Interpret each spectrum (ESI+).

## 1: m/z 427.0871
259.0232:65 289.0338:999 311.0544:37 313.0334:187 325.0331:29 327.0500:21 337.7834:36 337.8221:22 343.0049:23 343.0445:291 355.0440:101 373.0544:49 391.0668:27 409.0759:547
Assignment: Tentative composition C18H19O12+. Retention time: 2.1 min.
Fragment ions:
m/z 259.0232 C13H7O6+
m/z 289.0338 C14H9O7+
m/z 313.0334 C16H9O7+
m/z 343.0445 C17H11O8+
m/z 355.0440 C18H11O8+
m/z 373.0544 C18H13O9+
m/z 409.0759 C18H17O11+

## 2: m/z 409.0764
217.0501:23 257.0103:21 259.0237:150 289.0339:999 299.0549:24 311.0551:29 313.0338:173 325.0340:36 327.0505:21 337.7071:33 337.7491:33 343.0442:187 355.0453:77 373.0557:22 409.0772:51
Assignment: The ion is C18H17O11+. Class: Benzopyrans. Retention time: 3.3 min.
Fragment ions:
m/z 259.0237 C13H7O6+
m/z 289.0339 C14H9O7+
m/z 313.0338 C16H9O7+
m/z 343.0442 C17H11O8+
m/z 355.0453 C18H11O8+
m/z 409.0772 precursor

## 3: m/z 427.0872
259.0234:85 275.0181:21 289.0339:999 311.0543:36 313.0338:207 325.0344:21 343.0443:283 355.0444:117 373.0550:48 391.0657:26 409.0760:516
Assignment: Tentative composition C18H19O12+. Retention time: 3.3 min.
Fragment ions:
m/z 259.0234 C13H7O6+
m/z 289.0339 C14H9O7+
m/z 313.0338 C16H9O7+
m/z 343.0443 C17H11O8+
m/z 355.0444 C18H11O8+
m/z 373.0550 C18H13O9+
m/z 409.0760 C18H17O11+

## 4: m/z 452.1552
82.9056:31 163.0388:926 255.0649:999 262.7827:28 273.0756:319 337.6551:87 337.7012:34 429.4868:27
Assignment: C21H26NO10+; most likely C21H22O10 as [M+NH4]+. No structure assigned. Retention time: 3.4 min.
Fragment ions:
m/z 163.0388 C9H7O3+
m/z 255.0649 C15H11O4+
m/z 273.0756 C15H13O5+

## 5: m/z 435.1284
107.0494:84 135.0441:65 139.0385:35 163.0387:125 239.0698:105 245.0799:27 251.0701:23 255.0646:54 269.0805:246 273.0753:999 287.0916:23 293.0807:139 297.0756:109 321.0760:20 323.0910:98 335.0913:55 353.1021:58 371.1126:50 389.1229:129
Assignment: The ion is C21H23O10+. Retention time: 3.6 min.
Fragment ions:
m/z 107.0494 C7H7O+
m/z 135.0441 C8H7O2+
m/z 163.0387 C9H7O3+
m/z 239.0698 C15H11O3+
m/z 255.0646 C15H11O4+
m/z 269.0805 C16H13O4+
m/z 273.0753 C15H13O5+
m/z 293.0807 C18H13O4+
m/z 297.0756 C17H13O5+
m/z 323.0910 C19H15O5+
m/z 335.0913 C20H15O5+
m/z 353.1021 C20H17O6+
m/z 371.1126 C20H19O7+
m/z 389.1229 C20H21O8+

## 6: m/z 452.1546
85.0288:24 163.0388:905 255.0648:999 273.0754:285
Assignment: C21H26NO10+; most likely C21H22O10 as [M+NH4]+. No structure assigned. Retention time: 3.8 min.
Fragment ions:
m/z 163.0388 C9H7O3+
m/z 255.0648 C15H11O4+
m/z 273.0754 C15H13O5+

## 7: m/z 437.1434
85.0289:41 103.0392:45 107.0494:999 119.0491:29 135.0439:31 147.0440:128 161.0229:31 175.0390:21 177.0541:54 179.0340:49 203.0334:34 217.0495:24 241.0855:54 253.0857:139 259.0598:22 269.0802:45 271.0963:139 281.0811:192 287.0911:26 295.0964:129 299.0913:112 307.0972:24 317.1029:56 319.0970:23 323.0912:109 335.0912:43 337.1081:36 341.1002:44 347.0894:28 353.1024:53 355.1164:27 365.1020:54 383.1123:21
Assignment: C21H25O10+; most likely C21H24O10 as [M+H]+. No structure assigned. Class: Linear 1,3-diarylpropanoids. Retention time: 3.9 min.
Fragment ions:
m/z 85.0289 C4H5O2+
m/z 103.0392 C4H7O3+
m/z 107.0494 C7H7O+
m/z 147.0440 C9H7O2+
m/z 177.0541 C10H9O3+
m/z 179.0340 C9H7O4+
m/z 241.0855 C15H13O3+
m/z 253.0857 C16H13O3+
m/z 269.0802 C16H13O4+
m/z 271.0963 C16H15O4+
m/z 295.0964 C18H15O4+
m/z 299.0913 C17H15O5+
m/z 317.1029 C17H17O6+
m/z 323.0912 C19H15O5+
m/z 335.0912 C20H15O5+
m/z 353.1024 C20H17O6+
m/z 365.1020 C21H17O6+

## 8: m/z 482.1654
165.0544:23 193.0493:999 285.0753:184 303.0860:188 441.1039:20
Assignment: C22H28NO11+; most likely C22H24O11 as [M+NH4]+. No structure assigned. Retention time: 4.0 min.
Fragment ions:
m/z 193.0493 C10H9O4+
m/z 285.0753 C16H13O5+
m/z 303.0860 C16H15O6+

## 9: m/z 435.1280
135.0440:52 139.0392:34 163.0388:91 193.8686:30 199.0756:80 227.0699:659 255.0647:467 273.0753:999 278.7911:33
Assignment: The ion is C21H23O10+. Retention time: 4.0 min.
Fragment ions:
m/z 135.0440 C8H7O2+
m/z 163.0388 C9H7O3+
m/z 199.0756 C13H11O2+
m/z 227.0699 C14H11O3+
m/z 255.0647 C15H11O4+
m/z 273.0753 C15H13O5+

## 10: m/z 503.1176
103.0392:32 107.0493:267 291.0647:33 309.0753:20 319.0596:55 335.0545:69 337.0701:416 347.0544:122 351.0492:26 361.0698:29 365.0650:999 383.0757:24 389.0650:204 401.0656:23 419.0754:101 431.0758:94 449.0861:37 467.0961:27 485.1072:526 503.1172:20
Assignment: The ion is C24H23O12+. Class: Anthracenes. Retention time: 4.1 min.
Fragment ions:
m/z 107.0493 C7H7O+
m/z 319.0596 C19H11O5+
m/z 335.0545 C19H11O6+
m/z 337.0701 C19H13O6+
m/z 365.0650 C20H13O7+
m/z 389.0650 C22H13O7+
m/z 419.0754 C23H15O8+
m/z 431.0758 C24H15O8+
m/z 485.1072 C24H21O11+
m/z 503.1172 precursor

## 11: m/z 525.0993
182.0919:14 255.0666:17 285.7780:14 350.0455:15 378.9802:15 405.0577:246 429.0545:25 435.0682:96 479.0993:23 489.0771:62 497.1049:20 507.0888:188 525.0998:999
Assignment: C24H22NaO12+; most likely C24H22O12 as [M+Na]+. No structure assigned. Retention time: 4.1 min.
Fragment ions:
m/z 405.0577 C20H14NaO8+
m/z 435.0682 C21H16NaO9+
m/z 497.1049 C23H22NaO11+
m/z 507.0888 C24H20NaO11+
m/z 525.0998 precursor

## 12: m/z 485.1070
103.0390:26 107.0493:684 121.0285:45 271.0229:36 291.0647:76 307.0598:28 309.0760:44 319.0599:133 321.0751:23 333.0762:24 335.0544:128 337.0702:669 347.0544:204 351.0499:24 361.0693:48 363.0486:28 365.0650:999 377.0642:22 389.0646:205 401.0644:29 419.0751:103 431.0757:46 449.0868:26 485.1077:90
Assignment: The ion is C24H21O11+. Possibly an in-source product of scan 10. Retention time: 4.1 min.
Fragment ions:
m/z 107.0493 C7H7O+
m/z 121.0285 C7H5O2+
m/z 291.0647 C18H11O4+
m/z 309.0760 C18H13O5+
m/z 319.0599 C19H11O5+
m/z 335.0544 C19H11O6+
m/z 337.0702 C19H13O6+
m/z 347.0544 C20H11O6+
m/z 361.0693 C21H13O6+
m/z 365.0650 C20H13O7+
m/z 389.0646 C22H13O7+
m/z 419.0751 C23H15O8+
m/z 431.0757 C24H15O8+
m/z 485.1077 precursor

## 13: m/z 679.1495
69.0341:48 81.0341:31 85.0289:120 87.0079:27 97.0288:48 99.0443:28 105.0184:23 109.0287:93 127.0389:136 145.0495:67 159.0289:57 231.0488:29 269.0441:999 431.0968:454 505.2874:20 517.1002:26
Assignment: C30H31O18+; most likely C30H30O18 as [M+H]+. No structure assigned. Class: Isoflavonoids. Retention time: 4.1 min.
Fragment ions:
m/z 69.0341 C4H5O+
m/z 85.0289 C4H5O2+
m/z 97.0288 C5H5O2+
m/z 109.0287 C6H5O2+
m/z 127.0389 C6H7O3+
m/z 145.0495 C6H9O4+
m/z 159.0289 C6H7O5+
m/z 269.0441 C15H9O5+
m/z 431.0968 C21H19O10+
Ranked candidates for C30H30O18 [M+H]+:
O=C(O)CC(=O)OCC1OC(OCC2OC(Oc3ccc4c(c3)oc(=O)c3c5ccc(O)cc5oc43)C(O)C(O)C2O)C(O)C(O)C1O (in silico), p=0.08
O=C(O)CC(=O)OCC1OC(Oc2ccc3c(c2)oc(=O)c2c4ccc(OC5OC(CO)C(O)C(O)C5O)cc4oc32)C(O)C(O)C1O (in silico), p=0.05
O=C(O)CC(=O)OCC1OC(Oc2ccc3c(c2)oc2c4ccc(OC5OC(CO)C(O)C(O)C5O)cc4oc(=O)c32)C(O)C(O)C1O (in silico), p=0.05
none of these, p=0.82

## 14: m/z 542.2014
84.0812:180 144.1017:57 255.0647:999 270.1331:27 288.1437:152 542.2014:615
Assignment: The ion is C28H32NO10+. Class: Isoflavonoids. Retention time: 4.1 min.
Fragment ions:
m/z 84.0812 C5H10N+
m/z 144.1017 C7H14NO2+
m/z 255.0647 C15H11O4+
m/z 288.1437 C13H22NO6+
m/z 542.2014 precursor

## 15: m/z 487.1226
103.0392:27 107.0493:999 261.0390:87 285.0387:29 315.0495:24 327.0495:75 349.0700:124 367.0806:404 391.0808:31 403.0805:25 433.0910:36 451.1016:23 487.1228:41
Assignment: The ion is C24H23O11+. Retention time: 4.1 min.
Fragment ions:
m/z 107.0493 C7H7O+
m/z 261.0390 C13H9O6+
m/z 327.0495 C17H11O7+
m/z 349.0700 C20H13O6+
m/z 367.0806 C20H15O7+
m/z 487.1228 precursor

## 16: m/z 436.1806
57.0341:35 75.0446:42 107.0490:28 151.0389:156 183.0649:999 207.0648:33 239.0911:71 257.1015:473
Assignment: C18H30NO11+; most likely C18H26O11 as [M+NH4]+. No structure assigned. Retention time: 4.1 min.
Fragment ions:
m/z 75.0446 C3H7O2+
m/z 151.0389 C8H7O3+
m/z 183.0649 C9H11O4+
m/z 239.0911 C12H15O5+
m/z 257.1015 C12H17O6+

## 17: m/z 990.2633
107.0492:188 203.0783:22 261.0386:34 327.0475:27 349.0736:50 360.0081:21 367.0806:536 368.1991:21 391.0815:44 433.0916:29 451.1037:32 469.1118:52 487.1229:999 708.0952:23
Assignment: Not annotated. Retention time: 4.2 min.

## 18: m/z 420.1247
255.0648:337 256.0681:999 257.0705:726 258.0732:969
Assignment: Level 4: C21H19F2NO6 | [M+H]+. Retention time: 4.2 min.
Fragment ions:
m/z 255.0648 C15H11O4+
m/z 256.0681 C19H9F+•
m/z 258.0732 C15H10F2NO+

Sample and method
Study organism: Viridiplantae
Mass spectrometer: Orbitrap Fusion
Setting: botanical garden, adult live plants
Dataset: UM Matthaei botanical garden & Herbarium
